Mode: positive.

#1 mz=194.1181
strong (>30%): 194.1168 [precursor] 135.0439 [C8H7O2+ (C3H9N lost)] 81.0703 [C6H9+] 79.0547 [C6H7+]
medium (5-30%): 166.9845 135.1166 [C10H15+ (CHNO2 lost)] 133.1010 [C10H13+ (CH3NO2 lost)] 131.9742 119.0855 [C9H11+ (C2H5NO2 lost)] 109.0649 [C7H9O+ (C4H7NO lost)] 107.0857 [C8H11+ (C3H5NO2 lost)] 107.0493 [C7H7O+ (C4H9NO lost)] 105.0700 [C8H9+ (C3H7NO2 lost)] 95.0858 [C7H11+ (C4H5NO2 lost)] 95.0494 [C6H7O+ (C5H9NO lost)] 93.0701 [C7H9+] 91.0545 [C7H7+] 89.0600 83.0496 [C5H7O+] 81.0339 [C5H5O+] 70.0656 [C4H8N+] 69.0704 [C5H9+] 67.0548 [C5H7+] 64.9780 58.0658 [C3H8N+] 57.0705 [C4H9+] 56.9654 55.0549 [C4H7+]
Call: Ion formula C11H16NO2+; adduct and structure open. It comes off at 95 s.

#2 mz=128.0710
strong (>30%): 84.0811 [C5H10N+ (CO2 lost)] 84.0448 [C4H6NO+ (C2H4O lost)] 82.0655 [C5H8N+ (CH2O2 lost)]
medium (5-30%): 128.0705 [precursor] 126.0913 112.0758 110.0602 [C6H8NO+ (H2O lost)] 102.0915 100.0759 [C5H10NO+ (CO lost)] 86.0604 [C4H8NO+ (C2H2O lost)] 85.0652 [C5H9O+ (HNCO lost)] 81.0703 74.0241 [C2H4NO2+ (C4H6 lost)] 71.0497 [C4H7O+ (C2H3NO lost)] 70.0656 [C4H8N+ (C2H2O2 lost)] 69.0704 [C5H9+ (CHNO2 lost)] 67.9354 67.0548 [C5H7+ (CH3NO2 lost)] 58.0658 [C3H8N+ (C3H2O2 lost)] 57.0705 [C4H9+ (C2HNO2 lost)] 57.0454 57.0342 [C3H5O+ (C3H5NO lost)] 56.0501 [C3H6N+ (C3H4O2 lost)] 55.0549 [C4H7+ (C2H3NO2 lost)]
weak (<5%): 109.0286 86.0967 83.0859 69.0340 [C4H5O+ (C2H5NO lost)]
Call: Ion formula C6H10NO2+; adduct and structure open. It comes off at 96 s.

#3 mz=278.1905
strong (>30%): 278.1895 [precursor] 117.0699 [C9H9+] 105.0700 [C8H9+] 91.0545 [C7H7+]
medium (5-30%): 234.1350 233.1317 218.1085 [C17H14+•] 205.1009 [C16H13+ (C4H11N lost)] 204.0437 203.0853 191.0853 [C15H11+ (C5H13N lost)] 179.0850 [C14H11+ (C6H13N lost)] 155.0853 [C12H11+] 149.0231 129.0698 [C10H9+] 124.0869 84.0812 [C5H10N+] 64.9780 57.0705 [C4H9+]
weak (<5%): 204.0931 193.1009 [C15H13+ (C5H11N lost)] 192.0894 178.0775 118.0733 108.0446 92.0577 79.0547 [C6H7+] 58.0657 [C3H8N+]
Call: Ion formula C20H24N+; adduct and structure open. It comes off at 97 s.

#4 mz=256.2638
strong (>30%): 256.2628 [precursor]
medium (5-30%): 238.0994 219.2103 135.1172 [C10H15+] 131.9742 121.1011 [C9H13+] 116.9720 109.1013 [C8H13+] 107.0854 [C8H11+] 102.0915 97.1015 [C7H13+] 97.0651 [C6H9O+] 95.0858 [C7H11+] 93.0701 [C7H9+] 88.0760 83.0859 [C6H11+] 81.0703 [C6H9+] 79.0548 [C6H7+] 72.0813 71.0860 [C5H11+] 69.0704 [C5H9+] 67.0548 [C5H7+] 57.0705 [C4H9+] 56.9655 55.0549 [C4H7+]
weak (<5%): 84.9599 74.0605 72.9376
Call: Ion formula C16H34NO+; adduct and structure open. It comes off at 112 s.

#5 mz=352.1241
strong (>30%): 72.0813 [C4H10N+]
medium (5-30%): 336.0649 334.1134 [C13H20NO9+ (H2O lost)] 307.2628 275.0945 274.0918 [C11H16NO7+ (C2H6O3 lost)] 244.0787 232.0809 [C9H14NO6+] 197.0448 167.0335 [C8H7O4+] 151.0390 [C8H7O3+] 132.9872 121.0284 [C7H5O2+] 112.0393 [C5H6NO2+] 104.9925 95.0859 [C7H11+] 90.0917 [C4H12NO+] 84.0446 [C4H6NO+] 83.0858 [C6H11+] 81.0704 [C6H9+] 79.0545 [C6H7+] 70.0656 [C4H8N+] 69.0704 [C5H9+] 67.0549 [C5H7+] 64.9780 62.9822 60.0451 [C2H6NO+] 55.0548 [C4H7+]
Call: Ion formula C13H22NO10+; adduct and structure open. It comes off at 116 s.

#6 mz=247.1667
strong (>30%): 124.0869 [C6H10N3+] 84.9601
medium (5-30%): 247.1669 [precursor] 174.9000 148.0868 [C8H10N3+ (C4H9N3 lost)] 131.9741 56.9654
weak (<5%): 240.9116 222.9007 206.9276 192.9100 191.1066 183.9222 164.9844 160.9236 131.0014 125.0906 113.9637 107.0605 98.9757 95.0858 83.0608 81.0703 [C6H9+] 72.9376 72.0814 69.0704 67.0548 57.0705
Call: Ion formula C12H19N6+; adduct and structure open. It comes off at 128 s.

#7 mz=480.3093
strong (>30%): 339.2884 [C21H39O3+]
medium (5-30%): 478.3282 340.2920 163.0153 [C5H8O4P+] 154.9413 136.9309 124.9997 121.1011 [C9H13+] 109.1013 [C8H13+] 107.0857 [C8H11+] 97.1014 [C7H13+] 95.0858 [C7H11+] 93.0702 [C7H9+] 86.0968 84.9600 83.0859 [C6H11+] 81.0703 [C6H9+] 79.0547 [C6H7+] 71.0861 [C5H11+] 71.0735 69.0704 [C5H9+] 67.0548 [C5H7+] 57.0706 [C4H9+] 57.0342 [C3H5O+] 56.9654 55.0549 [C4H7+]
weak (<5%): 135.1167 [C10H15+] 91.0546 [C7H7+]
Call: Lipid: LPE 18:1 (C23H46NO7P, [M+H]+). It comes off at 168 s.

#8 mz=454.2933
strong (>30%): 313.2729 [C19H37O3+] 57.0706 [C4H9+]
medium (5-30%): 426.3075 314.2767 184.0738 [C5H15NO4P+] 174.9000 154.9415 136.9311 109.1014 [C8H13+] 104.1073 [C5H14NO+] 97.1014 [C7H13+] 95.0858 [C7H11+] 93.0702 [C7H9+] 91.0546 [C7H7+] 86.0968 [C5H12N+] 85.1016 [C6H13+] 84.9601 84.0812 [C5H10N+] 83.0860 [C6H11+] 81.0703 [C6H9+] 79.0548 [C6H7+] 71.0861 [C5H11+] 69.0704 [C5H9+] 67.0548 [C5H7+] 62.0607 [C2H8NO+] 57.0342 [C3H5O+] 56.9655 55.0549 [C4H7+]
Call: Ion formula C21H45NO7P+; adduct and structure open. Class: Glycerophospholipids. It comes off at 168 s.

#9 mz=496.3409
strong (>30%): 184.0731 [C5H15NO4P+] 104.1072 [C5H14NO+] 86.0968 [C5H12N+]
medium (5-30%): 496.3392 [precursor] 479.1864 478.3289 [C24H49NO6P+ (H2O lost)] 343.1938 210.9677 172.9521 154.9414 136.9309 124.9998 [C2H6O4P+] 84.9601 81.0704 [C6H9+] 71.0735 67.0548 [C5H7+] 60.0814 [C3H10N+] 57.0706 [C4H9+] 56.9654
weak (<5%): 480.1899 228.9781 185.0766 105.1104 95.0859 91.0546 [C7H7+] 71.0861 69.0705 [C5H9+] 55.0549 [C4H7+]
Call: [M+H]+ of LPC 16:0, C24H50NO7P (rule-based lipid annotation). It comes off at 168 s.

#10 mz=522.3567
strong (>30%): 184.0731 [C5H15NO4P+] 104.1072 [C5H14NO+] 86.0968 [C5H12N+]
medium (5-30%): 522.3539 [precursor] 154.9414 136.9310 124.9997 [C2H6O4P+] 95.0858 [C7H11+] 81.0703 [C6H9+] 71.0735 69.0704 [C5H9+] 67.0548 [C5H7+] 60.0814 [C3H10N+] 57.0705 [C4H9+] 56.9655 55.0549 [C4H7+]
weak (<5%): 504.3447 503.1856 339.2884 264.2677 185.0767 172.9517 109.1013 98.9844 93.0700 91.0545 83.0860 79.0546 [C6H7+]
Call: Fragments are those of a lysophosphatidylcholine. Mass fits LPC 18:1, C26H52NO7P, as [M+H]+. Double-bond position and branching are not determined. It comes off at 174 s.

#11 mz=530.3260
strong (>30%): 389.3040 [C25H41O3+] 81.0703 [C6H9+] 67.0548 [C5H7+]
medium (5-30%): 390.3072 154.9412 136.9305 133.1013 [C10H13+] 121.1010 [C9H13+] 119.0854 [C9H11+] 109.1013 [C8H13+] 107.0856 [C8H11+] 105.0701 [C8H9+] 104.1072 95.0858 [C7H11+] 93.0702 [C7H9+] 91.0545 [C7H7+] 86.0967 83.0859 [C6H11+] 79.0547 [C6H7+] 71.0860 [C5H11+] 69.0704 [C5H9+] 57.0705 [C4H9+] 57.0341 [C3H5O+] 56.9654 55.0549 [C4H7+]
weak (<5%): 388.2908 184.0728 131.0853 [C10H11+]
Call: Fragments are those of a lysophosphatidylethanolamine. Mass fits LPE 22:4, C27H48NO7P, as [M+H]+. Double-bond position and branching are not determined. It comes off at 174 s.

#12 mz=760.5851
strong (>30%): 184.0731 [C5H15NO4P+]
medium (5-30%): 185.0766 124.9998 [C2H6O4P+] 86.0968 [C5H12N+] 60.0814 [C3H10N+]
weak (<5%): 104.1073 98.9843 95.0858 81.0703 71.0735 69.0704 67.0548 57.0706 55.0549
Call: Level 3: PC 34:1 | C42H82NO8P | [M+H]+. It comes off at 178 s.

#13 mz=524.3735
strong (>30%): 184.0731 [C5H15NO4P+] 104.1072 [C5H14NO+] 86.0968 [C5H12N+]
medium (5-30%): 524.3710 [precursor] 506.3591 [C26H53NO6P+ (H2O lost)] 341.3040 124.9998 [C2H6O4P+] 105.1105 98.9844 [H4O4P+] 88.0396 [C3H6NO2+] 71.0861 [C5H11+] 71.0735 60.0814 [C3H10N+] 57.0705 [C4H9+]
weak (<5%): 385.2722 185.0765 154.9416 136.9308 106.0501 95.0858 [C7H11+] 93.0704 91.0545 87.1000 85.1016 81.0703 [C6H9+] 69.0704 67.0548 [C5H7+] 55.0549
Call: LPC 18:0, C26H54NO7P, [M+H]+; lysophosphatidylcholine by its class-specific fragments. Branching and the place of the chain on the backbone are not determined. It comes off at 180 s.

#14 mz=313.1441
strong (>30%): 268.0961 149.0231 [C8H5O3+] 91.0545 [C7H7+]
medium (5-30%): 92.0579
weak (<5%): 286.1071 269.0993 212.1065 184.1122 150.0265 71.0860 60.0814 57.0705 [C4H9+]
Call: Benzyl butyl phthalate, CCCCOC(=O)c1ccccc1C(=O)OCc1ccccc1 or a close isomer (C19H20O4, [M+H]+). It comes off at 184 s.
Chance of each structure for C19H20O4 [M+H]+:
90% Benzyl butyl phthalate, CCCCOC(=O)c1ccccc1C(=O)OCc1ccccc1
10% not listed

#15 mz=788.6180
strong (>30%): 184.0731 [C5H15NO4P+] 86.0968 [C5H12N+]
medium (5-30%): 185.0766 124.9998 [C2H6O4P+] 60.0814 [C3H10N+]
weak (<5%): 605.5498 104.1072 98.9844 81.0703 71.0734 67.0548
Call: phosphatidylcholine; PC 36:1; C44H86NO8P; [M+H]+. It comes off at 185 s.

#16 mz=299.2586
strong (>30%): 109.1013 [C8H13+] 97.1014 [C7H13+] 95.0858 [C7H11+] 89.0601 83.0860 [C6H11+] 81.0703 [C6H9+] 71.0860 [C5H11+] 69.0705 [C5H9+] 67.0548 [C5H7+] 62.0607 57.0706 [C4H9+] 55.0549 [C4H7+]
medium (5-30%): 299.2575 [precursor] 283.2596 283.1747 282.2785 162.1120 133.0860 107.0859 [C8H11+] 105.0702 [C8H9+] 93.0702 [C7H9+] 91.0547 [C7H7+] 87.0445 [C4H7O2+] 85.1017 [C6H13+] 79.0547 [C6H7+] 72.0812 58.0658 56.9655
Call: Ion formula C18H35O3+; adduct and structure open. It comes off at 188 s.

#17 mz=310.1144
strong (>30%): 274.0916 [C11H16NO7+ (2 H2O lost)] 121.0283 [C7H5O2+] 109.1014 [C8H13+] 97.1014 [C7H13+] 95.0858 [C7H11+] 93.0701 [C7H9+] 85.1016 [C6H13+] 83.0859 [C6H11+] 81.0703 [C6H9+] 71.0860 [C5H11+] 69.0704 [C5H9+] 67.0548 [C5H7+] 60.0814 [C3H10N+] 57.0705 [C4H9+] 55.0549 [C4H7+]
medium (5-30%): 308.2927 213.9561 167.0332 137.1323 123.1167 [C9H15+] 121.1008 [C9H13+] 108.0446 [C6H6NO+] 107.0855 [C8H11+] 91.0546 [C7H7+] 79.0546 [C6H7+] 60.0450 [C2H6NO+] 59.0498 [C3H7O+] 56.9655
Call: Likely formula C11H19NO9 ([M+H]+, ion C11H20NO9+). It comes off at 189 s.
Chance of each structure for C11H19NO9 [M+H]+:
30% N-acetylneuraminate, CC(=O)NC1C(O)CC(O)(C(=O)O)OC1C(O)C(O)CO
11% Aceneuramic acid, CC(=O)NC(C(O)CC(=O)C(=O)O)C(O)C(O)C(O)CO
9% CC(=O)NC(C(O)C(O)CO)C1OC(O)(C(=O)O)CC1O
4% CC(=O)NC1C(C(=O)O)OC(C(O)C(O)CO)C(O)C1O
3% CC(=O)NC1C(O)CC(O)(C(=O)O)OC(C(O)CO)C1O
43% not listed

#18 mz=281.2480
strong (>30%): 281.2450 [precursor] 109.1013 [C8H13+] 95.0858 [C7H11+] 93.0702 [C7H9+] 83.0859 [C6H11+] 81.0703 [C6H9+] 71.0860 [C5H11+] 69.0704 [C5H9+] 67.0548 [C5H7+] 57.0705 [C4H9+] 55.0549 [C4H7+]
medium (5-30%): 149.0233 137.1321 [C10H17+] 135.1167 [C10H15+] 123.1167 [C9H15+] 121.1013 [C9H13+] 107.0855 [C8H11+] 105.0700 [C8H9+] 99.0807 [C6H11O+] 97.1014 [C7H13+] 91.0545 [C7H7+] 89.0600 85.1015 85.0652 [C5H9O+] 79.0547 [C6H7+] 71.0495 [C4H7O+] 57.0341 56.9654
Call: C18H32O2, [M+H]+: FA 18:2 or an isomer (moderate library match). It comes off at 191 s.

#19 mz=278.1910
strong (>30%): 278.1897 [precursor] 117.0699 [C9H9+] 105.0701 [C8H9+] 91.0546 [C7H7+]
medium (5-30%): 276.2675 234.1354 233.1321 [C18H17+ (C2H7N lost)] 218.1085 [C17H14+•] 205.1005 191.0854 [C15H11+ (C5H13N lost)] 179.0853 [C14H11+ (C6H13N lost)] 178.0777 [C14H10+•] 155.0852 [C12H11+] 149.0231 129.0699 [C10H9+] 95.0859 [C7H11+] 84.0812 [C5H10N+] 81.0703 [C6H9+] 58.0658 [C3H8N+] 57.0705 [C4H9+]
weak (<5%): 204.0930 203.0854 192.0890 124.0871 92.0580 69.0704 [C5H9+] 67.0547 [C5H7+] 55.0549 [C4H7+]
Call: Ion formula C20H24N+; adduct and structure open. Class: Dibenzocycloheptenes. It comes off at 192 s.

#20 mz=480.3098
strong (>30%): 341.3040 [C21H41O3+] 339.2886 [C21H39O3+] 95.0858 [C7H11+] 81.0704 [C6H9+] 69.0705 [C5H9+] 67.0548 [C5H7+] 57.0706 [C4H9+]
medium (5-30%): 478.3253 340.2917 311.2936 [C20H39O2+] 135.1169 [C10H15+] 123.1168 [C9H15+] 121.1011 [C9H13+] 109.1013 [C8H13+] 107.0857 [C8H11+] 105.0700 [C8H9+] 97.1015 [C7H13+] 93.0703 [C7H9+] 91.0546 [C7H7+] 89.0601 [C4H9O2+] 86.0969 85.1016 [C6H13+] 83.0860 [C6H11+] 79.0547 [C6H7+] 71.0861 [C5H11+] 62.0608 [C2H8NO+] 57.0343 [C3H5O+] 55.0550 [C4H7+]
Call: Level 3: LPE 18:1 | C23H46NO7P | [M+H]+. Double-bond position and branching are not determined. It comes off at 194 s.

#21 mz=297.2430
strong (>30%): 256.2630 109.1013 [C8H13+] 97.1015 [C7H13+] 95.0858 [C7H11+] 83.0859 [C6H11+] 81.0704 [C6H9+] 71.0861 [C5H11+] 69.0704 [C5H9+] 67.0548 [C5H7+] 57.0706 [C4H9+] 55.0550 [C4H7+]
medium (5-30%): 279.2314 [C18H31O2+ (H2O lost)] 162.1121 137.1326 [C10H17+] 135.1170 [C10H15+] 123.1171 [C9H15+] 121.1012 [C9H13+] 111.1170 [C8H15+] 107.0857 [C8H11+] 105.0701 [C8H9+] 93.0702 [C7H9+] 87.0444 [C4H7O2+] 85.1015 [C6H13+] 79.0547 [C6H7+] 71.0499 [C4H7O+] 58.0657 57.0342 [C3H5O+] 56.9655
Call: Ion formula C18H33O3+; adduct and structure open. It comes off at 195 s.

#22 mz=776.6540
strong (>30%): 184.0731 [C5H15NO4P+]
medium (5-30%): 185.0766 124.9998 [C2H6O4P+] 86.0968 [C5H12N+] 60.0814 [C3H10N+]
weak (<5%): 104.1072 98.9844 95.0858 93.0702 81.0703 71.0735 67.0548
Call: Lipid: PC O-36:0 (C44H90NO7P, [M+H]+). Sum composition; the individual chains are not resolved. It comes off at 198 s.

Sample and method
MS platform: Q Exactive Plus
Method: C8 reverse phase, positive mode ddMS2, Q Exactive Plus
Run type: standard
Study: acute stage Chagas disease carnitine treatment, large intestine (positive mode)
Keywords: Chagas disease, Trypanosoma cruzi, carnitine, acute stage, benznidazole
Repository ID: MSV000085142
